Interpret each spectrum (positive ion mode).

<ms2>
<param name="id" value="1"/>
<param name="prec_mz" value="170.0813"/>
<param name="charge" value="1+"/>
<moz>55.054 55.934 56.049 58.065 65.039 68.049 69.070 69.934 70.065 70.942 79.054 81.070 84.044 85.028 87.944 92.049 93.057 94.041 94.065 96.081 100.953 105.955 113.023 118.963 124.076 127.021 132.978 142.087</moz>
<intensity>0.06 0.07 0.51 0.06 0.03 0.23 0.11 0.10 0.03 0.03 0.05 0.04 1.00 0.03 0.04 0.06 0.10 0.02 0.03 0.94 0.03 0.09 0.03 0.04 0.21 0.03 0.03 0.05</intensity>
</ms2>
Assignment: Assigned ions: 96.081 C6H10N+, 84.044 C4H6NO+, 56.049 C3H6N+. The ion is C8H12NO3+. Elutes at 1.3 min.
Structure candidates for C8H11NO3 [M+H]+, most likely first: prop-2-enyl (2S)-5-oxopyrrolidine-2-carboxylate, C=CCOC(=O)C1CCC(=O)N1: 10%; 1-cyclopropyl-5-oxopyrrolidine-2-carboxylic acid, O=C(O)C1CCC(=O)N1C1CC1: 8%; something else: 82%

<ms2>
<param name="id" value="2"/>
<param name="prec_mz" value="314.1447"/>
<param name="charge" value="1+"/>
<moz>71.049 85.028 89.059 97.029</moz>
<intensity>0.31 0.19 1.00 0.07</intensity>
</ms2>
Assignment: Main product ions: 89.059 C4H9O2+, 85.028 C4H5O2+, 71.049 C4H7O+. C11H24NO9+; most likely C11H20O9 as [M+NH4]+. No structure assigned. Elutes at 1.5 min.

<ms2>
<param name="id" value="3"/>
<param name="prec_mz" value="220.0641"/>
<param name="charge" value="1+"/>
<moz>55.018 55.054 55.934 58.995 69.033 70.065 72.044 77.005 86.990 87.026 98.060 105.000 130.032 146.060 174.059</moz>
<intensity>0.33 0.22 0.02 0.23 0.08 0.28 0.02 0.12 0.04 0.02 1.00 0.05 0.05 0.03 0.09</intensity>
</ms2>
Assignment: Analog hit: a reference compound | CC12CCC(=O)N1C(C(=O)O)CS2 | [M+H]+ | delta +18.0106 | +H2O. That gives C8H14NO4S+. The scaffold is a hypothesis. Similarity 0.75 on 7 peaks. Elutes at 1.6 min.

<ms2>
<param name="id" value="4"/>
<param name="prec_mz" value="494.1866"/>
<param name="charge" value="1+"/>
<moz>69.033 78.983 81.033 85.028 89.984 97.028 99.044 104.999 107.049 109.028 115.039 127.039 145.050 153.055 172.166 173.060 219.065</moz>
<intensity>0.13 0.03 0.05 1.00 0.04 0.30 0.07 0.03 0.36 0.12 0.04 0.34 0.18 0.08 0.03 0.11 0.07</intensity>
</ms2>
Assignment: Assigned ions: 145.050 C6H9O4+, 127.039 C6H7O3+, 107.049 C7H7O+, 97.028 C5H5O2+, 85.028 C4H5O2+, 69.033 C4H5O+. C20H32NO13+; most likely C20H28O13 as [M+NH4]+. No structure assigned. Elutes at 1.6 min.

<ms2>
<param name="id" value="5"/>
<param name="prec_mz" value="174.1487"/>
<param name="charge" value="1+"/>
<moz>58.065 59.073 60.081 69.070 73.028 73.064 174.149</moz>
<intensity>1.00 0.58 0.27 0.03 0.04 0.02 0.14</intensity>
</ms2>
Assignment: The ion is C9H20NO2+. Elutes at 1.6 min.

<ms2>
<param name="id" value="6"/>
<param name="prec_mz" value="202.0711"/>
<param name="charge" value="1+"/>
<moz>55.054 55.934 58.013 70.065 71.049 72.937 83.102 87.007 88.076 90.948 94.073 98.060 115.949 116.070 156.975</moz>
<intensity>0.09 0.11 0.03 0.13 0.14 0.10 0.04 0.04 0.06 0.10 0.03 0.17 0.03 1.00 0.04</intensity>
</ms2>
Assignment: Peaks explained: 116.070 C5H10NO2+, 98.060 C5H8NO+. The ion is C8H12NO5+. Elutes at 1.8 min.

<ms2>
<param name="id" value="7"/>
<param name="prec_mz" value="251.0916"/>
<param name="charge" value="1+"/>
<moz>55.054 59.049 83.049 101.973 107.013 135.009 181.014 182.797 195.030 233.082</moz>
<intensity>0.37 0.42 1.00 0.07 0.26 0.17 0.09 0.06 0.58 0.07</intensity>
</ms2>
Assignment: Fragment formulas: 83.049 C5H7O+, 59.049 C3H7O+. C13H15O5+; most likely C13H14O5 as [M+H]+. No structure assigned. Elutes at 1.9 min.
Structure candidates for C13H14O5 [M+H]+, most likely first: Cyclolanceaefolic acid methyl ester, COC(=O)c1cc(O)c2c(c1)C(=O)CC(C)(C)O2: 17%; lanceaefolic acid methyl ester, COC(=O)c1cc(O)c(O)c(C(=O)C=C(C)C)c1: 9%; COC(=O)c1cc(O)cc2c1C(=O)CC(C)(C)O2: 8%; something else: 66%

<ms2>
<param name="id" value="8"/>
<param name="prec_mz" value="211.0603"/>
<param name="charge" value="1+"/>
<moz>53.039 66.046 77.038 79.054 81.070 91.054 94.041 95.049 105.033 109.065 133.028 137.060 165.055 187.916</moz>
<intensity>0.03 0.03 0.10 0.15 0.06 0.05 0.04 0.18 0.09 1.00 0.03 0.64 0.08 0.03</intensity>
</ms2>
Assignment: C10H11O5+; most likely C10H10O5 as [M+H]+. No structure assigned. Elutes at 1.9 min.

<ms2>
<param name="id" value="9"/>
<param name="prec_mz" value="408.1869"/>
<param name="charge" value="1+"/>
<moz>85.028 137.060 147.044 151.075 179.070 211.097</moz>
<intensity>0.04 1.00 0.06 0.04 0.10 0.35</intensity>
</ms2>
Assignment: Fragments: 211.097 C11H15O4+, 179.070 C10H11O3+, 137.060 C8H9O2+. C17H30NO10+; most likely C17H26O10 as [M+NH4]+. No structure assigned. Elutes at 2.0 min.

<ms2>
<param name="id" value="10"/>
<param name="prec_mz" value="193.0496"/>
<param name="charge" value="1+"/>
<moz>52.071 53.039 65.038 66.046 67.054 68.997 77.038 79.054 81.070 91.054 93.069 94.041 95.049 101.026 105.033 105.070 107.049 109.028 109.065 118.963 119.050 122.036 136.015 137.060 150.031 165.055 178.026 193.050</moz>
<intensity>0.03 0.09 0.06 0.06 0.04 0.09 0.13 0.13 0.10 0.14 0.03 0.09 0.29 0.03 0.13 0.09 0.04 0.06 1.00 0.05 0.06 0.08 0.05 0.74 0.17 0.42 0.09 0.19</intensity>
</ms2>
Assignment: C10H9O4+; most likely C10H8O4 as [M+H]+. No structure assigned. Elutes at 2.0 min.

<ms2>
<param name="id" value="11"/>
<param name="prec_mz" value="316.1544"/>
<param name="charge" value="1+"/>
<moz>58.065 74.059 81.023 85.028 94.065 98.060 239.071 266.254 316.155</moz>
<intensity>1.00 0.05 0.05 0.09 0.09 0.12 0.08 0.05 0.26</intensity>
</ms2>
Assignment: The ion is C18H22NO4+. Elutes at 2.1 min.

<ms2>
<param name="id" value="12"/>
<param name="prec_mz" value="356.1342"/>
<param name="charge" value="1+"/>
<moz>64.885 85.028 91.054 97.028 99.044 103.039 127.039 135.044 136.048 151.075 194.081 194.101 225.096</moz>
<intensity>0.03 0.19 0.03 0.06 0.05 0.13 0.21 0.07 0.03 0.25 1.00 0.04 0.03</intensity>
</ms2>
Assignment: The ion is C16H22NO8+. Elutes at 2.1 min.

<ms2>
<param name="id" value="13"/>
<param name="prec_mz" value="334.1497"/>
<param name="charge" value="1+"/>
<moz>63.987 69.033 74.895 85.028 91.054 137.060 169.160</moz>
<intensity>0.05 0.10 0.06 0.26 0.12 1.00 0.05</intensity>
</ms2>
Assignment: C14H24NO8+; most likely C14H20O8 as [M+NH4]+. No structure assigned. Class: Organooxygen compounds. Elutes at 2.3 min.
Structure candidates for C14H20O8 [M+NH4]+, most likely first: 2-Hydroxy-4-(2-hydroxyethyl)phenyl-beta-D-glucopyranoside, OCCc1ccc(OC2OC(CO)C(O)C(O)C2O)c(O)c1: 20%; Cimidahurinine, OCCc1ccc(O)c(OC2OC(CO)C(O)C(O)C2O)c1: 9%; something else: 71%

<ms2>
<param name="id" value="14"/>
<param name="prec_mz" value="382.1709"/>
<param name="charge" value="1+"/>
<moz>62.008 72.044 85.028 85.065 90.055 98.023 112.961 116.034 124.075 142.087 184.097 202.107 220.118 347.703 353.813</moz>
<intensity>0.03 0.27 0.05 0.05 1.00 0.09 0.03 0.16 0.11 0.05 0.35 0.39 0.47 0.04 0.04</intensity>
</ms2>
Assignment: Fragment formulas: 220.118 C9H18NO5+, 202.107 C9H16NO4+, 184.097 C9H14NO3+, 116.034 C4H6NO3+, 90.055 C3H8NO2+, 72.044 C3H6NO+. The ion is C15H28NO10+. Class: Fatty Acyls. Elutes at 2.3 min.

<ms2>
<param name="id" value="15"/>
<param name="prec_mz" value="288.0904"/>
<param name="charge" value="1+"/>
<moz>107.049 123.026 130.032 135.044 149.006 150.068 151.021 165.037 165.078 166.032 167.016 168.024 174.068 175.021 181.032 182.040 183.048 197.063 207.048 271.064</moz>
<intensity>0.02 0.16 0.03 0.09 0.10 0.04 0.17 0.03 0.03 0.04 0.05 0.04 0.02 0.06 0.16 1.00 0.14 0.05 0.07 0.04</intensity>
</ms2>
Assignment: The ion is C12H18NO5S+. Class: Phenols. Elutes at 2.6 min.

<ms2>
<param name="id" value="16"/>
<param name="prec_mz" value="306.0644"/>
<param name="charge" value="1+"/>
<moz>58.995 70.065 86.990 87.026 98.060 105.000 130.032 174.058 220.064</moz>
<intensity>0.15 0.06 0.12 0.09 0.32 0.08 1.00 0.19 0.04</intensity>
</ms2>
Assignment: C11H16NO7S+ fits the precursor and fragments; [M+H]+ of C11H15NO7S. Structure not assigned. Elutes at 2.6 min.

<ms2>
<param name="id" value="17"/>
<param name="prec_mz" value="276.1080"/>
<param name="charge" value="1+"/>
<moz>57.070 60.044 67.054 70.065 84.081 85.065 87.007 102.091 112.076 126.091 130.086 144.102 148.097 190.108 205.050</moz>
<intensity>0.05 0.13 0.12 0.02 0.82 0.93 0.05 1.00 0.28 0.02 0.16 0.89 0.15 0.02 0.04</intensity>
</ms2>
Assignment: The ion is C11H18NO7+. Elutes at 2.7 min.

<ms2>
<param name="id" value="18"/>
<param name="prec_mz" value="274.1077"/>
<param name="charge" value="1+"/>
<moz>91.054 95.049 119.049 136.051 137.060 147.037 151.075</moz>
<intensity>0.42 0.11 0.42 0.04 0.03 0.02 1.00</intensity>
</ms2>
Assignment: Best ion formula, uncertain: C15H16NO4+. Elutes at 2.7 min.

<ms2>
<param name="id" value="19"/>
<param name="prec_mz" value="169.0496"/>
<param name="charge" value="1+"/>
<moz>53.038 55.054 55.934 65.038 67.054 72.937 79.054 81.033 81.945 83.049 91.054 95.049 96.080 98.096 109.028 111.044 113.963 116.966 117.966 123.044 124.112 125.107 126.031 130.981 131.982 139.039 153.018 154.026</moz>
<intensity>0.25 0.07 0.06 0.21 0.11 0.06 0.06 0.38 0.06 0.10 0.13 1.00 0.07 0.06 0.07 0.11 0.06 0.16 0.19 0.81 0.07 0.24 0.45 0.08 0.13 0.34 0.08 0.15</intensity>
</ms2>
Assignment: The ion is C8H9O4+. Elutes at 2.7 min.

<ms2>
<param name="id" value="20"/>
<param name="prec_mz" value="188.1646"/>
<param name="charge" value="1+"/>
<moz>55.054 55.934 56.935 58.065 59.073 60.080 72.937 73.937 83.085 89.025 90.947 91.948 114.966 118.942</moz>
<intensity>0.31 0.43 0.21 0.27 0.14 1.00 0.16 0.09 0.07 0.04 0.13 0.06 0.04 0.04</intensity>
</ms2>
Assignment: The ion is C10H22NO2+. Elutes at 2.7 min.

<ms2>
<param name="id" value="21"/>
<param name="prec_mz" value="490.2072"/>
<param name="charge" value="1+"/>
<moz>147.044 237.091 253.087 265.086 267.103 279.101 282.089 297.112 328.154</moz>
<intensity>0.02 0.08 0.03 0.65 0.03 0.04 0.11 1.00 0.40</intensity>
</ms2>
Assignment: C25H32NO9+; most likely C25H31NO9 as [M+H]+. No structure assigned. Elutes at 2.8 min.

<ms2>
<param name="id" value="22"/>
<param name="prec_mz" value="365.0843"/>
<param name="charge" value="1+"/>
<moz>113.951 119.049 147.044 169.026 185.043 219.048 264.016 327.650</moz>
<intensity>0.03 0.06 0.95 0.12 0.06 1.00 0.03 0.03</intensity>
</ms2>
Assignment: Main product ions: 219.048 C6H12NaO7+, 147.044 C9H7O2+. C15H18NaO9+; most likely C15H18O9 as [M+Na]+. No structure assigned. Elutes at 2.8 min.
Structure candidates for C15H18O9 [M+Na]+, most likely first: O=C(C=Cc1ccc(O)cc1)OC(=O)C(O)C(O)C(O)C(O)CO: 9%; O=C(C=Cc1ccc(O)cc1)OC(C(=O)O)C(O)C(O)C(O)CO (in silico): 7%; O=C(C=Cc1ccc(O)cc1)OOCC1OC(O)C(O)C(O)C1O (in silico): 3%; something else: 81%

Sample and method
Organism or sample type: Piper
Acquired on: Orbitrap ID-X
Preparation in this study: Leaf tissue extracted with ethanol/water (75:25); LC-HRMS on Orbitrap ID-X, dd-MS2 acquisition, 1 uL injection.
Extract: ethanol/water 75:25
Method: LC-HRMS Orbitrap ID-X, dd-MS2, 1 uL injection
Material: leaf
Data set: Piper Plants LC-HRMS Screening
Accession: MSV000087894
